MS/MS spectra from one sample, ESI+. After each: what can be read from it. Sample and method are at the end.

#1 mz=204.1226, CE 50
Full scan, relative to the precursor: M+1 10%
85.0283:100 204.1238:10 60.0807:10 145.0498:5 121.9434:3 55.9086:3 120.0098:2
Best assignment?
Composition C9H18NO4+; not identified further. Estimated probability 1.00. Observed at 6.3 min.
Peak formulas, by exact mass: 204.1238 precursor; 145.0498 C6H9O4+ (C3H9N lost); 85.0283 C4H5O2+; 60.0807 C3H10N+

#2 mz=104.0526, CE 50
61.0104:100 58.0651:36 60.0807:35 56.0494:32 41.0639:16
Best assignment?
Composition C4H10NS+; not identified further. Possibly formed in the source. Estimated probability 1.00. Observed at 6.3 min.
Peak formulas, by exact mass: 61.0104 C2H5S+ (C2H5N lost); 60.0807 C3H10N+ (CS lost); 58.0651 C3H8N+ (CH2S lost); 56.0494 C3H6N+ (CH4S lost)

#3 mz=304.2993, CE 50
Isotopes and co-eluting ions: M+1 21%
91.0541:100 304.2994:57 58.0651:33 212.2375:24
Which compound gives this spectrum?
Composition C21H38N+; not identified further. Likely class: Benzene and substituted derivatives. Estimated probability 1.00. Observed at 6.3 min.
Peak formulas, by exact mass: 304.2994 precursor; 212.2375 C14H30N+ (C7H8 lost); 91.0541 C7H7+; 58.0651 C3H8N+

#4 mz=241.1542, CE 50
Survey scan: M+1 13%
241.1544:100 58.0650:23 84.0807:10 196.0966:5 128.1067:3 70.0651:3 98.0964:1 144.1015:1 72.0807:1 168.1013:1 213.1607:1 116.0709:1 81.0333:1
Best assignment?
Composition C12H21N2O3+; not identified further. Likely class: Carboxylic acids and derivatives. Estimated probability 1.00. Observed at 6.3 min.
Peak formulas, by exact mass: 241.1544 precursor; 196.0966 C10H14NO3+ (C2H7N lost); 144.1015 C7H14NO2+ (C5H7NO lost); 128.1067 C7H14NO+; 98.0964 C6H12N+; 84.0807 C5H10N+; 70.0651 C4H8N+; 58.0650 C3H8N+
Chance of each structure: N,N-dimethyl-prolyl-proline, C[N+]1(C)CCCC1C(=O)N1CCCC1C(=O)O as [M]+ 30%; CN(C)CCC=CC(=O)N1CCCC1C(=O)O as [M+H]+ (in silico) 3%; not listed 67%

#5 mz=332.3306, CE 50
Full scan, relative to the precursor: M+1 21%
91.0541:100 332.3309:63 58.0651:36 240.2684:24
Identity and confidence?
[M]+ of C23H42N: Benzyl-dimethyl-tetradecylammonium, CCCCCCCCCCCCCC[N+](C)(C)Cc1ccccc1, or an isomer much like it. Estimated probability 0.97. Observed at 6.3 min.
Peak formulas, by exact mass: 332.3309 precursor; 240.2684 C16H34N+ (C7H8 lost); 91.0541 C7H7+; 58.0651 C3H8N+
Chance of each structure for C23H42N [M]+: Benzyl-dimethyl-tetradecylammonium, CCCCCCCCCCCCCC[N+](C)(C)Cc1ccccc1 97%; not listed 3%

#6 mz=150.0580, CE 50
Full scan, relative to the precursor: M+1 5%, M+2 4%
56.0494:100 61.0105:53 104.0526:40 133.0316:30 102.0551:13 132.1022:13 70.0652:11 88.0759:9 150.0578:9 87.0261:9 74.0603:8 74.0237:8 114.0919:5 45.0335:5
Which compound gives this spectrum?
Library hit: Methionine; C5H11NO2S; [M+H]+; CSCCC(N)C(=O)O. (Organic acids and derivatives > Carboxylic acids and derivatives). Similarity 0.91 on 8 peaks. Observed at 6.3 min.
Peak formulas, by exact mass: 150.0578 precursor; 133.0316 C5H9O2S+ (NH3 lost); 104.0526 C4H10NS+ (CH2O2 lost); 102.0551 C4H8NO2+ (CH4S lost); 87.0261 C4H7S+ (CH5NO2 lost); 74.0603 C3H8NO+ (C2H4OS lost); 74.0237 C2H4NO2+ (C3H8S lost); 61.0105 C2H5S+ (C3H7NO2 lost); 56.0494 C3H6N+ (C2H6O2S lost)

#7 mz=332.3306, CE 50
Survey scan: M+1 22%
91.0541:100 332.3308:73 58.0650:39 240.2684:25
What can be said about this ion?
[M]+ of C23H42N: Benzyl-dimethyl-tetradecylammonium, CCCCCCCCCCCCCC[N+](C)(C)Cc1ccccc1, or an isomer much like it. Likely class: Benzene and substituted derivatives. Estimated probability 0.97. Observed at 6.4 min.
Peak formulas, by exact mass: 332.3308 precursor; 240.2684 C16H34N+ (C7H8 lost); 91.0541 C7H7+; 58.0650 C3H8N+
Chance of each structure for C23H42N [M]+: Benzyl-dimethyl-tetradecylammonium, CCCCCCCCCCCCCC[N+](C)(C)Cc1ccccc1 97%; not listed 3%

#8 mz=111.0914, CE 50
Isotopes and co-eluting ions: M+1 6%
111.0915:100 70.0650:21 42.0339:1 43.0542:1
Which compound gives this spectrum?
Composition C6H11N2+; not identified further. Estimated probability 0.99. Observed at 6.3 min.
Peak formulas, by exact mass: 111.0915 precursor; 70.0650 C4H8N+ (C2H3N lost); 43.0542 C3H7+ (C3H4N2 lost); 42.0339 C2H4N+ (C4H7N lost)

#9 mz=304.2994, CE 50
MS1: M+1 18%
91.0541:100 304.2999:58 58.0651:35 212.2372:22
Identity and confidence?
[M]+ of C21H38N: Benzododecinium, CCCCCCCCCCCC[N+](C)(C)Cc1ccccc1, or an isomer much like it. Estimated probability 0.97. Observed at 6.2 min.
Peak formulas, by exact mass: 304.2999 precursor; 212.2372 C14H30N+ (C7H8 lost); 91.0541 C7H7+; 58.0651 C3H8N+
Chance of each structure for C21H38N [M]+: Benzododecinium, CCCCCCCCCCCC[N+](C)(C)Cc1ccccc1 97%; not listed 3%

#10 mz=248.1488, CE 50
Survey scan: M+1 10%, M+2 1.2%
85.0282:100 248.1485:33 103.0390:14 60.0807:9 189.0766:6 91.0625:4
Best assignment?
acylcarnitine; CAR 4:0;O; C11H21NO5; [M+H]+. Observed at 6.3 min.
Peak formulas, by exact mass: 248.1485 precursor; 103.0390 C4H7O3+; 85.0282 C4H5O2+; 60.0807 C3H10N+

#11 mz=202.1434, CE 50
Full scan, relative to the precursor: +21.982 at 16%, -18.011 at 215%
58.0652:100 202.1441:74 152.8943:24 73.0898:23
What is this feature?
Composition C10H20NO3+; not identified further. Estimated probability 0.93. Observed at 6.3 min.
Peak formulas, by exact mass: 202.1441 precursor; 58.0652 C3H8N+

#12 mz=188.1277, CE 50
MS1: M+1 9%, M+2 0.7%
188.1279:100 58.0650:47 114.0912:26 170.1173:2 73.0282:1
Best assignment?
Composition C9H18NO3+; not identified further. Estimated probability 0.99. Observed at 6.3 min.
Peak formulas, by exact mass: 188.1279 precursor; 114.0912 C6H12NO+ (C3H6O2 lost); 58.0650 C3H8N+

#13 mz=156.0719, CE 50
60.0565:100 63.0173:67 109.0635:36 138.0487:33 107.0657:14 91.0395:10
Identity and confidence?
No confident match or formula. Observed at 6.4 min.

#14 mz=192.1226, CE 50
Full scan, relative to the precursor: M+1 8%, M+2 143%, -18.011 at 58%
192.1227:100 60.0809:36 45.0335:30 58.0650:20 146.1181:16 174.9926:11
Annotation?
Composition C8H18NO4+; not identified further. Estimated probability 1.00. Observed at 6.3 min.
Peak formulas, by exact mass: 192.1227 precursor; 146.1181 C7H16NO2+ (CH2O2 lost); 60.0809 C3H10N+; 58.0650 C3H8N+; 45.0335 C2H5O+

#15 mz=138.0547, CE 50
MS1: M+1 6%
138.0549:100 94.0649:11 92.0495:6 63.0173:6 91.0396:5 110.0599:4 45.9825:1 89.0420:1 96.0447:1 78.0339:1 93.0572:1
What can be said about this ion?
Composition C7H8NO2+; not identified further. Estimated probability 1.00. Observed at 6.2 min.
Peak formulas, by exact mass: 138.0549 precursor; 110.0599 C6H8NO+ (CO lost); 96.0447 C5H6NO+ (C2H2O lost); 94.0649 C6H8N+ (CO2 lost); 92.0495 C6H6N+ (CH2O2 lost); 78.0339 C5H4N+ (C2H4O2 lost)

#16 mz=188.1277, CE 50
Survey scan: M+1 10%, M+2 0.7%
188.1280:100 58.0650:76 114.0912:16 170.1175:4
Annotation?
Composition C9H18NO3+; not identified further. Estimated probability 0.99. Observed at 6.3 min.
Peak formulas, by exact mass: 188.1280 precursor; 170.1175 C9H16NO2+ (H2O lost); 114.0912 C6H12NO+ (C3H6O2 lost); 58.0650 C3H8N+

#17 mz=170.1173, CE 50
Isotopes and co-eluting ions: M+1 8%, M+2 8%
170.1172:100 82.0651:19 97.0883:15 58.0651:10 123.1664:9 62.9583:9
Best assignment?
Composition C9H16NO2+; not identified further. Estimated probability 0.98. Observed at 6.3 min.
Peak formulas, by exact mass: 170.1172 precursor; 82.0651 C5H8N+ (C4H8O2 lost); 58.0651 C3H8N+
Chance of each structure for C9H15NO2 [M+H]+: 2-(hydroxymethyl)-8-methyl-8-azabicyclo[3.2.1]octan-3-one, CN1C2CCC1C(CO)C(=O)C2 9%; CCOC1C(=C=O)C1(C)N(C)C 4%; not listed 87%

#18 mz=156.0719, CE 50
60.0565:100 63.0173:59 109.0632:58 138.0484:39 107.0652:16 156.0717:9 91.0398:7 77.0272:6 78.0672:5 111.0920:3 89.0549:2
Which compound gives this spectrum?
No annotation. Observed at 6.3 min.

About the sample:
Source: Homo sapiens (uninfected)
MS platform: Thermo Orbitrap Exploris 240
Run details: dose: 41 µM; time: 12 h; health: uninfected; material: red blood cells; chromatography: HILIC; Atlantis Premier BEH Z-HILIC (100 x 2.1mm, 1.7um)
Title: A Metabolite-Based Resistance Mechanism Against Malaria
